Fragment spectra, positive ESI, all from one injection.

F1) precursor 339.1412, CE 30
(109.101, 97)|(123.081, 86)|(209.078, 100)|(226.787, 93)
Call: The ion is C15H24NaO7+. Another ion of the same compound would help confirm this. Observed at 0.5 min.
Peak assignments: 209.078 C9H14NaO4+ | 109.101 C8H13+

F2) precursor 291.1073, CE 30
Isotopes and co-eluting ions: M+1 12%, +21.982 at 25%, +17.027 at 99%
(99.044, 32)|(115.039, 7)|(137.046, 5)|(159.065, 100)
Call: Likely formula C12H18O8 ([M+H]+, ion C12H19O8+). Observed at 0.7 min.
Peak assignments: 159.065 C7H11O4+ | 115.039 C5H7O3+ | 99.044 C5H7O2+

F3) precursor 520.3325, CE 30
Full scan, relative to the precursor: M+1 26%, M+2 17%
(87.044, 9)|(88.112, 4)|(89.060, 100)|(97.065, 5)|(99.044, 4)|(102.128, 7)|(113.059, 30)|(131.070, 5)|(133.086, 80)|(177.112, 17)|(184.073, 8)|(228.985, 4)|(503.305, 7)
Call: The ion is C22H50NO12+. Observed at 0.7 min.
Peak assignments: 503.305 C22H47O12+ (NH3 lost) | 177.112 C8H17O4+ | 133.086 C6H13O3+ | 131.070 C6H11O3+ | 113.059 C6H9O2+ | 99.044 C5H7O2+ | 97.065 C6H9O+ | 89.060 C4H9O2+ | 87.044 C4H7O2+

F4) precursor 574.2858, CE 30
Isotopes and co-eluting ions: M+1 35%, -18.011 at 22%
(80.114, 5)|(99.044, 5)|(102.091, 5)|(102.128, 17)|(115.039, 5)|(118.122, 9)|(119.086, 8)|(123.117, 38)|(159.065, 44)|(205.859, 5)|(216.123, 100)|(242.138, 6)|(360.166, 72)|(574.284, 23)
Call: Tentative composition C27H44NO12+. Observed at 0.7 min.
Peak assignments: 574.284 C27H44NO12+ (precursor) | 360.166 C16H26NO8+ | 242.138 C12H20NO4+ | 216.123 C10H18NO4+ | 159.065 C7H11O4+ | 123.117 C9H15+ | 119.086 C9H11+ | 118.122 C6H16NO+ | 115.039 C5H7O3+ | 102.128 C6H16N+ | 102.091 C5H12NO+ | 99.044 C5H7O2+

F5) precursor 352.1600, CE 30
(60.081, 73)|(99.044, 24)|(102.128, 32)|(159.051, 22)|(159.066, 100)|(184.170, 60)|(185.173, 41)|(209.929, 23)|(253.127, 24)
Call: The ion is C14H26NO9+. Observed at 0.7 min.
Peak assignments: 253.127 C10H21O7+ (C4H5NO2 lost) | 184.170 C11H22NO+ | 159.066 C7H11O4+ | 99.044 C5H7O2+

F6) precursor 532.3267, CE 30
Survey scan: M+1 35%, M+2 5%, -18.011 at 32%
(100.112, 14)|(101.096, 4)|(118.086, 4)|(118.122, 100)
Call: Tentative composition C30H46NO7+. Another ion of the same compound would help confirm this. Observed at 0.7 min.
Peak assignments: 118.122 C6H16NO+ | 118.086 C5H12NO2+ | 100.112 C6H14N+

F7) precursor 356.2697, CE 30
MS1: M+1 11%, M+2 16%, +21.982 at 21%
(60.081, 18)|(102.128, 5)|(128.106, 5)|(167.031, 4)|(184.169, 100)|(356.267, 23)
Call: Level 4: C22H33N3O | [M+H]+. Observed at 0.7 min.
Peak assignments: 356.267 C22H34N3O+ (precursor) | 184.169 C11H22NO+ | 128.106 C7H14NO+ | 102.128 C6H16N+ | 60.081 C3H10N+

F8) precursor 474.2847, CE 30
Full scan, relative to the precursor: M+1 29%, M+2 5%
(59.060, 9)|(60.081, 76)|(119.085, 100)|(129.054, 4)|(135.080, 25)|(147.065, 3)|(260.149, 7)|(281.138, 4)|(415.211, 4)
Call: Tentative composition C27H40NO6+. Observed at 0.8 min.
Peak assignments: 415.211 C24H31O6+ (C3H9N lost) | 260.149 C12H22NO5+ | 135.080 C9H11O+ | 119.085 C9H11+ | 60.081 C3H10N+

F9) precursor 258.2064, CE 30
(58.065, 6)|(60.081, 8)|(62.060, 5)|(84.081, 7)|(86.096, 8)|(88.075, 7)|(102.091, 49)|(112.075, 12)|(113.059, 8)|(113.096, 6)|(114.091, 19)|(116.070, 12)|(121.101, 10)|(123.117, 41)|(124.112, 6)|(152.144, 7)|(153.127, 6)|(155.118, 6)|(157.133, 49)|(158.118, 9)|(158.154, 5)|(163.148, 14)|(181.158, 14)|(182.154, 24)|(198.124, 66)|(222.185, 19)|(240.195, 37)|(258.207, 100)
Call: The ion is C14H28NO3+. Observed at 0.8 min.
Peak assignments: 258.207 C14H28NO3+ (precursor) | 240.195 C14H26NO2+ (H2O lost) | 222.185 C14H24NO+ (2 H2O lost) | 182.154 C11H20NO+ (C3H8O2 lost) | 181.158 C12H21O+ (C2H7NO2 lost) | 163.148 C12H19+ (C2H9NO3 lost) | 158.154 C9H20NO+ | 158.118 C8H16NO2+ | 153.127 C10H17O+ | 124.112 C8H14N+ | 123.117 C9H15+ | 121.101 C9H13+ | 116.070 C5H10NO2+ | 114.091 C6H12NO+ | 113.096 C7H13O+ | 113.059 C6H9O2+ | 112.075 C6H10NO+ | 102.091 C5H12NO+ | 88.075 C4H10NO+ | 86.096 C5H12N+ | 84.081 C5H10N+ | 62.060 C2H8NO+ | 60.081 C3H10N+ | 58.065 C3H8N+

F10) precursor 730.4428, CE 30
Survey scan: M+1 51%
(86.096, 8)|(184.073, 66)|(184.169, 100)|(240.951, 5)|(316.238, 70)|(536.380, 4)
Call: Level 4: C41H65NO8P+. Observed at 1.0 min.
Peak assignments: 184.169 C11H22NO+ | 184.073 C5H15NO4P+ | 86.096 C5H12N+

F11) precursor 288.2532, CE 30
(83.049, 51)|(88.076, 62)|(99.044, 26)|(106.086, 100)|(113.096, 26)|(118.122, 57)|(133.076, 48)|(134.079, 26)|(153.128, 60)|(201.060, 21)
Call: The ion is C16H34NO3+. Observed at 1.0 min.
Peak assignments: 153.128 C10H17O+ | 113.096 C7H13O+ | 99.044 C5H7O2+ | 83.049 C5H7O+

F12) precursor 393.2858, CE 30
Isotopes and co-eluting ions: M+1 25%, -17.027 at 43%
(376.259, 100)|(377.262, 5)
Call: The ion is C21H37N4O3+. Observed at 1.1 min.
Peak assignments: 376.259 C21H34N3O3+ (NH3 lost)

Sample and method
Instrument: Thermo Orbitrap ID-X Tribrid
Run type: pooled QC
Method: positive mode lipidomics, C18
Sample: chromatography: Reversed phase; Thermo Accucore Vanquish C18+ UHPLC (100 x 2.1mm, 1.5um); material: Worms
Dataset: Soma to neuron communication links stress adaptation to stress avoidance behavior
